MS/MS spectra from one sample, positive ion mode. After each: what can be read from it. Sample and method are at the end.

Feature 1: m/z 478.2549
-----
120.0808 [100.0] = C8H10N+
116.0706 [39.1] = C5H10NO2+
86.0964 [23.2] = C5H12N+
70.0651 [16.9] = C4H8N+
188.1281 [14.9] = C9H18NO3+
263.1386 [14.1] = C14H19N2O3+
216.1229 [6.5] = C10H18NO4+
93.0700 [4.2] = C7H9+
363.1891 [4.2]
69.0699 [4.0]
84.0807 [3.3]
105.0700 [3.2]
234.1483 [3.0]
262.1441 [2.8]
74.0600 [2.8]
478.2618 [2.8]
102.0548 [2.5]
217.1179 [2.4]
335.2374 [2.3]
103.0542 [2.3]
460.2449 [2.2]
126.0220 [2.1]
91.0543 [1.9]
442.2617 [1.6]
81.0698 [1.6]
55.0545 [1.5]
107.0857 [1.5]
159.1170 [1.5]
-----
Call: C24H36N3O7+; most likely C24H35N3O7 as [M+H]+. No structure assigned. Class: Carboxylic acids and derivatives. RT 5.0 min.

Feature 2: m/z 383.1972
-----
131.0491 [100.0] = C9H7O+
103.0542 [37.1] = C8H7+
383.1945 [28.2] = C22H27N2O4+ precursor
202.1225 [15.6] = C13H16NO+
72.0807 [14.6] = C4H10N+
219.1485 [10.8] = C13H19N2O+
236.1273 [9.5] = C13H18NO3+
253.1547 [8.6] = C13H21N2O3+
123.0441 [6.6] = C7H7O2+
279.1330 [5.3] = C14H19N2O4+
84.0807 [4.7] = C5H10N+
165.0547 [4.1] = C9H9O3+
235.1435 [3.7]
301.1505 [2.9]
245.1166 [2.7]
273.1495 [2.4]
70.0652 [2.3]
95.0491 [2.2]
115.0867 [2.1]
107.0856 [2.1]
194.1177 [2.0]
81.0700 [2.0]
79.0543 [1.9]
348.1492 [1.9]
95.0855 [1.8]
274.1157 [1.7]
366.1661 [1.6]
347.1839 [1.6]
-----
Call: C22H27N2O4+; most likely C22H26N2O4 as [M+H]+. No structure assigned. Class: Cinnamic acids and derivatives. RT 4.9 min.
Structure candidates for C22H26N2O4 [M+H]+, most likely first: O=C(C=Cc1ccccc1)NCCCCNC(=O)CCc1ccc(O)c(O)c1 (in silico): 0.19; not listed: 0.81

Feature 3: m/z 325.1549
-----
144.0807 [100.0] = C10H10N+
123.0441 [13.8] = C7H7O2+
325.1520 [10.4] = C19H21N2O3+ precursor
81.0697 [8.1] = C6H9+
161.1069 [6.0] = C10H13N2+
70.0651 [6.0] = C4H8N+
220.1082 [5.9]
114.0550 [5.5] = C5H8NO2+
55.0545 [4.9] = C4H7+
95.0856 [4.6] = C7H11+
93.0698 [4.5] = C7H9+
69.0699 [4.0] = C5H9+
182.1175 [3.7]
105.0698 [3.6]
117.0701 [3.3]
79.0541 [3.0]
109.1009 [2.9]
107.0854 [2.8]
133.1009 [2.8]
67.0543 [2.7]
119.0855 [2.6]
83.0492 [2.5]
123.1168 [2.5]
121.1007 [2.5]
115.0864 [2.4]
289.1802 [2.3]
84.0808 [2.2]
307.1377 [2.2]
-----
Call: C19H21N2O3+; most likely C19H20N2O3 as [M+H]+. No structure assigned. Class: Indoles and derivatives. RT 5.0 min.
Structure candidates for C19H20N2O3 [M+H]+, most likely first: O=C(CCc1ccc(O)c(O)c1)NCCc1c[nH]c2ccccc12 (in silico): 0.21; not listed: 0.79

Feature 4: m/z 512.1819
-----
512.1822 [100.0] = C27H23FN7O3+ precursor
176.0707 [19.4]
494.1740 [18.3] = C27H21FN7O2+ (H2O lost)
206.0811 [16.5] = C11H12NO3+
150.0549 [10.7] = C8H8NO2+
164.0702 [8.4] = C9H10NO2+
70.0652 [7.6] = C4H8N+
130.0649 [7.4] = C9H8N+
86.0962 [5.2] = C5H12N+
178.0853 [4.9]
162.0547 [4.8] = C9H8NO2+
81.0700 [4.8] = C6H9+
56.9089 [4.5]
84.0807 [4.3] = C5H10N+
452.1616 [4.0] = C25H19FN7O+ (C2H4O2 lost)
85.0283 [3.9] = C4H5O2+
93.0704 [3.9]
110.0713 [3.9] = C5H8N3+
67.0541 [3.8] = C5H7+
133.1009 [3.7] = C10H13+
107.0854 [3.6] = C8H11+
131.0855 [3.6] = C10H11+
137.0601 [3.4]
91.0540 [3.4] = C7H7+
217.0408 [3.4] = C11H6FN2O2+
105.0699 [3.2] = C8H9+
79.0539 [3.0] = C6H7+
240.9655 [3.0]
-----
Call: Best formula C27H22FN7O3 as [M+H]+; not identified further. RT 5.0 min.

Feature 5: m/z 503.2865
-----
213.1598 [100.0] = C11H21N2O2+
241.1543 [90.3] = C12H21N2O3+
120.0808 [81.7] = C8H10N+
263.1386 [79.5] = C14H19N2O3+
116.0705 [74.0] = C5H10NO2+
86.0964 [51.2] = C5H12N+
169.1334 [41.5] = C9H17N2O+
112.1121 [40.5] = C7H14N+
100.0757 [28.7] = C5H10NO+
388.2224 [28.0] = C21H30N3O4+
70.0651 [28.0] = C4H8N+
84.0808 [22.4] = C5H10N+
126.1276 [14.4] = C8H16N+
69.0699 [10.6] = C5H9+
74.0600 [9.2] = C3H8NO+
82.0650 [9.1] = C5H8N+
197.1294 [8.9]
56.0497 [8.4] = C3H6N+
84.0444 [7.7] = C4H6NO+
503.2922 [7.4] = C26H39N4O6+ precursor
124.1121 [7.1] = C8H14N+
101.0709 [6.6] = C4H9N2O+
58.0653 [6.6] = C3H8N+
93.0698 [6.5] = C7H9+
127.0863 [6.1] = C6H11N2O+
107.0855 [6.1] = C8H11+
105.0698 [5.7] = C8H9+
81.0699 [5.5] = C6H9+
-----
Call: Composition C26H39N4O6+; not identified further. RT 5.0 min.

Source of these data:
Source: Mus musculus
Mass spectrometer: Q Exactive
Method: Q Exactive
Material: feces
Strain: C57BL/6J
Dataset: Hyperglycemic Gut Antibiotic Resilience
